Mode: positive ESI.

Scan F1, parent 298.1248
**top** 298.1241 [C12H21NNaO6+ precursor]
**mid** 245.1247,223.0379,219.0822 [C7H16NaO6+],195.0661 [C10H11O4+],183.0361,182.0782 [C7H13NNaO3+],181.0880 [C10H13O3+],179.1103,168.1352 [C8H19NNaO+],167.1167,156.0757,139.0615 [C4H11O5+],109.0629 [C5H10NaO+]
ID: Ion C12H21NNaO6+, likely [M+Na]+ of C12H21NO6; structure open. Class: Carboxylic acids and derivatives. This ion alone may not settle the call. (p = 0.92). tR 2.3 min.

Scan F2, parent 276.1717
**top** 232.1814 [C14H22N3+]
**high** 276.1710 [C15H22N3O2+ precursor]
**mid** 233.1838,95.0609 [C5H7N2+]
**low** 267.0810,258.0844,188.1403 [C8H18N3O2+],162.1026 [C9H12N3+],150.1277 [C10H16N+],139.0497,138.1300,96.0660,94.0679,88.0361
ID: Composition C15H22N3O2+; not identified further. (p = 0.95). tR 3.3 min.
Possible structures for C15H21N3O2 [M+H]+ (probability): 0.12 CCCCCc1cccn1C(Cc1cnc[nH]1)C(=O)O (in silico); 0.88 other

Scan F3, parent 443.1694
**top** 233.0794
**mid** 234.0822
**low** 443.1640 [C22H28NaO8+ precursor],365.4497,346.1732,332.1602,235.0813,233.1545,233.1194 [C14H17O3+],231.1484,230.1361,230.0402,134.0770,113.1034
ID: Composition C22H28NaO8+; not identified further. (p = 0.97). tR 3.3 min.

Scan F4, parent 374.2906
**top** 374.2903 [C20H40NO5+ precursor]
**mid** 85.0282 [C4H5O2+]
**low** 372.2765,357.2198,318.1486,304.1404,297.2021,241.1441,228.1982 [C13H26NO2+],156.1083,144.1008 [C7H14NO2+],125.0963 [C8H13O+],97.1024 [C7H13+],97.0664 [C6H9O+]
ID: [M+H]+ of CAR 13:0;O, C20H39NO5 (rule-based lipid annotation). tR 4.6 min.

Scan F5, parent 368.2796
**top** 368.2806 [C21H38NO4+ precursor]
**mid** 309.2037 [C18H29O4+]
**low** 366.2711,348.2526,217.1322,151.1443,143.1109,133.0961,123.0796 [C8H11O+],119.0893,111.1189,110.1031,109.1024 [C8H13+],85.0282 [C4H5O2+]
ID: [M+H]+ of CAR 14:2, C21H37NO4 (rule-based lipid annotation). tR 4.9 min.

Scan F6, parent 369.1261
**top** 327.0798 [C18H16O4P+]
**high** 369.1269 [C21H22O4P+ precursor]
**mid** 328.0814,233.0384
**low** 367.3361,335.2884,329.0796,327.1457,312.2124,268.2638,251.0476,228.0930,215.0257,196.1191
ID: Ion C21H22O4P+, likely [M+H]+ of C21H21O4P; structure open. (p = 0.94). tR 6.6 min.
Possible structures for C21H21O4P [M+H]+ (probability): 0.35 diphenyl (4-propan-2-ylphenyl) phosphate, CC(C)c1ccc(OP(=O)(Oc2ccccc2)Oc2ccccc2)cc1; 0.25 2-Isopropylphenyl diphenyl phosphate, CC(C)c1ccccc1OP(=O)(Oc1ccccc1)Oc1ccccc1; 0.06 phenyl [4-(4-propan-2-ylphenyl)phenyl] hydrogen phosphate, CC(C)c1ccc(-c2ccc(OP(=O)(O)Oc3ccccc3)cc2)cc1; 0.05 diphenyl (3-propan-2-ylphenyl) phosphate, CC(C)c1cccc(OP(=O)(Oc2ccccc2)Oc2ccccc2)c1; 0.29 other

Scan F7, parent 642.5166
**top** 642.5165 [C33H72NO10+ precursor]
**mid** 625.4921 [C33H69O10+],133.0870 [C6H13O3+]
**low** 627.4994,626.4943,415.2573 [C18H39O10+],343.3232,299.2941 [C19H39O2+],221.1365 [C10H21O5+],177.1137 [C8H17O4+],134.0900,117.0908 [C6H13O2+],97.1022 [C7H13+],89.0616 [C4H9O2+]
ID: Ion C33H72NO10+, likely [M+NH4]+ of C33H68O10; structure open. Class: Organooxygen compounds. (p = 0.92). tR 7.6 min.
Possible structures for C33H68O10 [M+NH4]+ (probability): 0.51 CCCCCCCCCCCCCCCOCCOCCOCCOCCOCCOCCOCCOCCOCCO; 0.49 other

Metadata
Species: Homo sapiens
Instrument: maXis
Method: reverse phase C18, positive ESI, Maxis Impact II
Time: Week 11
Clinical group: healthy
Material: skin swab, armpit
Data set: Lululemon clothes study
